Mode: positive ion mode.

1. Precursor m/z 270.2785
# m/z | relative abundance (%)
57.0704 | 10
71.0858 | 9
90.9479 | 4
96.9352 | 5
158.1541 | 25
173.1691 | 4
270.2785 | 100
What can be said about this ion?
Assigned ions: 158.1541 C9H20NO+, 71.0858 C5H11+, 57.0704 C4H9+. C17H36NO+; most likely C17H35NO as [M+H]+. No structure assigned. It comes off at 7.9 min.
Chance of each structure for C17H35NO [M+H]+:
- 28% N,N-bis(2-ethylhexyl)formamide, CCCCC(CC)CN(C=O)CC(CC)CCCC
- 6% N,N-dioctylformamide, CCCCCCCCN(C=O)CCCCCCCC
- 4% N-octylnonanamide, CCCCCCCCNC(=O)CCCCCCCC
- 62% not listed

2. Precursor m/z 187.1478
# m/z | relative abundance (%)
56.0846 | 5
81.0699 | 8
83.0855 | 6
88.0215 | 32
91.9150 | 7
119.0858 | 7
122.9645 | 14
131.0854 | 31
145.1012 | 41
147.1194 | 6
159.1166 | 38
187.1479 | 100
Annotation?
Peaks explained: 159.1166 C12H15+, 145.1012 C11H13+, 131.0854 C10H11+, 81.0699 C6H9+. Composition C14H19+; not identified further. It comes off at 8.0 min.

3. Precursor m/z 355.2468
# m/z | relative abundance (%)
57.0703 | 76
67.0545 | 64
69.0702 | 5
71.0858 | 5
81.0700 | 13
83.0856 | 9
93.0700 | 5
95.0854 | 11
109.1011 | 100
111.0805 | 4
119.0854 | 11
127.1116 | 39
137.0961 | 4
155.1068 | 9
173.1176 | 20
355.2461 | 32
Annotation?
Fragments: 173.1176 C9H17O3+, 127.1116 C8H15O+, 109.1011 C8H13+, 81.0700 C6H9+, 67.0545 C5H7+, 57.0703 C4H9+. Ion formula probably C20H35O5+. It comes off at 7.5 min.

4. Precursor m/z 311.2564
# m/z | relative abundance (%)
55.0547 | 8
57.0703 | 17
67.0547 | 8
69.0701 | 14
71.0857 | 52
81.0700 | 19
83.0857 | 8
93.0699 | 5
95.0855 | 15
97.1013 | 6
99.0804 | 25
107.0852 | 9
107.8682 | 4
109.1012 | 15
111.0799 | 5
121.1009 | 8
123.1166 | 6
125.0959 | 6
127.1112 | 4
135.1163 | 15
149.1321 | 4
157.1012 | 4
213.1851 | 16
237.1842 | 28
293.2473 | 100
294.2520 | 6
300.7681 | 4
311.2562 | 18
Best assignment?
Assigned ions: 293.2473 C19H33O2+, 237.1842 C15H25O2+, 71.0857 C5H11+. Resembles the [M+H-H2O]+ spectrum of FA 18:1 (m/z 265.2526); the precursor differs by +CH2O2. Ion formula C19H35O3+. The formula is firmer than the structure. It comes off at 7.5 min.

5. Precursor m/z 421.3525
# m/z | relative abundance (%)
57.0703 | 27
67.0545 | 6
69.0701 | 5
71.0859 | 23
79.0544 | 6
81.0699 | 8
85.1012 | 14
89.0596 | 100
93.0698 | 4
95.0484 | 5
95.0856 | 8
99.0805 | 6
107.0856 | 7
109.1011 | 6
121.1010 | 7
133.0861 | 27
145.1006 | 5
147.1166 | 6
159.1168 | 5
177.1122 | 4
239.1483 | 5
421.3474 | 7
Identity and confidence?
Peaks explained: 85.1012 C6H13+, 71.0859 C5H11+, 57.0703 C4H9+. C23H49O6+; most likely C23H48O6 as [M+H]+. No structure assigned. It comes off at 7.5 min.
Chance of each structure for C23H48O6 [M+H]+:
- 30% 2-[2-[2-[2-(2-tridecoxyethoxy)ethoxy]ethoxy]ethoxy]ethanol, CCCCCCCCCCCCCOCCOCCOCCOCCOCCO
- 70% not listed

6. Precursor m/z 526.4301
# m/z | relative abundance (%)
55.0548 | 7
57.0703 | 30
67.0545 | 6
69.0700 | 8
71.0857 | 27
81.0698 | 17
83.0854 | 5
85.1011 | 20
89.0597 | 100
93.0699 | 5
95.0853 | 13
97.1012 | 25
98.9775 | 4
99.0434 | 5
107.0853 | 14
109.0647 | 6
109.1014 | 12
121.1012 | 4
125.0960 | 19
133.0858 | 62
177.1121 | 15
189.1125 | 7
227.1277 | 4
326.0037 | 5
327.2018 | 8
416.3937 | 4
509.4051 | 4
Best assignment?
C27H60NO8+; most likely C27H56O8 as [M+NH4]+. No structure assigned. It comes off at 7.5 min.
Chance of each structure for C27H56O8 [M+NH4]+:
- 30% CCCCCCCCCCCCCOCCOCCOCCOCCOCCOCCOCCO
- 6% CC(C)CCCCCCCCCCOCCOCCOCCOCCOCCOCCOCCO
- 64% not listed

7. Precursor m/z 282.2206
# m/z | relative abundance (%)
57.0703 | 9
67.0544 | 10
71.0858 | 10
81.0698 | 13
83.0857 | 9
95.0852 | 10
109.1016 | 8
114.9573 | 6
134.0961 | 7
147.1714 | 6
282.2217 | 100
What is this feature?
Fragments: 95.0852 C7H11+, 81.0698 C6H9+. Composition C20H28N+; not identified further. It comes off at 8.2 min.

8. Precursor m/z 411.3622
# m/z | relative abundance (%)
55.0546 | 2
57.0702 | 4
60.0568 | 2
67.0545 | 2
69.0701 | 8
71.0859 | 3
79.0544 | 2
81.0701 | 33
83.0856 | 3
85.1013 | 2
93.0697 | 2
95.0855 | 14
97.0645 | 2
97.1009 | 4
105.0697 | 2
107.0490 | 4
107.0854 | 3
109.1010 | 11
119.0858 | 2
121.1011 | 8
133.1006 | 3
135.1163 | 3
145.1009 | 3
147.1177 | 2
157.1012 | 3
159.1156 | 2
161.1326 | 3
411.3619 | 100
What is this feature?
Peaks explained: 109.1010 C8H13+, 95.0855 C7H11+, 81.0701 C6H9+, 69.0701 C5H9+. Composition C29H47O+; not identified further. It comes off at 7.7 min.

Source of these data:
Species: Homo sapiens
Acquired on: Q Exactive
Preparation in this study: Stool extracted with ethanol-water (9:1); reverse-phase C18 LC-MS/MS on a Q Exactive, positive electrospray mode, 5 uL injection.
Run details: material: stool; time: visit 1; extract: ethanol-water (9:1); method: C18 reverse phase, positive mode, Q Exactive; treatment: sleep restriction/sleep loss
Dataset: ONR Primary - Stool
